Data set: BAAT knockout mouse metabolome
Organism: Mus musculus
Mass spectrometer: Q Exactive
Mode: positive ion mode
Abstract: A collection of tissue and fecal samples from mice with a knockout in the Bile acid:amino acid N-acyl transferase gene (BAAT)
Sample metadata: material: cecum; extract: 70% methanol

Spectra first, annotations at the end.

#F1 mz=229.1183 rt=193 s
[(55.0545,22) | (56.0496,10) | (69.0698,17) | (70.0651,346) C4H8N+ | (72.0807,266) C4H10N+ | (84.0443,245) C4H6NO+ | (86.0963,679) C5H12N+ | (116.0705,1000) C5H10NO2+ | (118.0861,95) C5H12NO2+ | (138.0912,14) | (155.1180,11) | (183.0920,18) | (183.1127,160) C9H15N2O2+ | (229.1181,28) precursor]
#F2 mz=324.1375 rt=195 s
[(60.0445,349) C2H6NO+ | (69.0448,75) C3H5N2+ | (70.0651,58) C4H8N+ | (79.0541,43) C6H7+ | (83.0602,129) C4H7N2+ | (86.0599,60) C4H8NO+ | (87.0262,68) C4H7S+ | (100.0392,61) C4H6NO2+ | (106.0650,502) C7H8N+ | (113.0708,98) C5H9N2O+ | (114.0370,133) C5H8NS+ | (120.0807,1000) C8H10N+ | (128.0526,219) C6H10NS+ | (131.0814,301) C5H11N2O2+ | (134.0602,56) C8H8NO+ | (147.0916,135) C9H11N2+ | (151.0867,65) C8H11N2O+ | (159.0763,371) C6H11N2O3+ | (160.0425,207) C6H10NO2S+ | (166.0861,671) C9H12NO2+ | (174.0583,179) C7H12NO2S+ | (175.0863,165) C10H11N2O+ | (189.0690,126) C7H13N2O2S+ | (207.1121,64) C11H15N2O2+ | (253.1177,236) | (279.1156,74) C14H19N2O2S+ | (307.1107,206) C15H19N2O3S+ | (324.1364,451) precursor]
#F3 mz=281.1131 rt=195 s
[(70.0287,260) C3H4NO+ | (74.0236,152) | (88.0393,28) C3H6NO2+ | (103.0542,46) C8H7+ | (107.0491,12) | (120.0807,1000) C8H10N+ | (130.0653,27) C9H8N+ | (131.0489,20) C9H7O+ | (136.0617,40) | (146.0601,11) | (149.0597,11) C9H9O2+ | (162.0406,21) | (166.0862,239) C9H12NO2+ | (189.1020,19) | (217.0974,10) C12H13N2O2+ | (218.0811,17) | (235.1074,301) C12H15N2O3+ | (263.1021,15) | (281.1132,137) precursor]

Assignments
F1 (229.1183): C10H17N2O4+; most likely C10H16N2O4 as [M+H]+. No structure assigned.
Chance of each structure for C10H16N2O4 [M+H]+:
  Pyroglutamylvaline, CC(C)C(NC(=O)C1CCC(=O)N1)C(=O)O 0.24
  Hydroxyprolyl-Proline, O=C(O)C1CCCN1C(=O)C1CC(O)CN1 0.03
  CC(C)C(N)C(=O)N1C(=O)CCC1C(=O)O 0.03
  something else 0.70
F2 (324.1375): Ion formula C15H22N3O3S+; adduct and structure open.
F3 (281.1131): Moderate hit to Asp-Phe, NC(CC(=O)O)C(O)=NC(Cc1ccccc1)C(=O)O; C13H16N2O5 as [M+H]+. The formula is firmer than the structure.
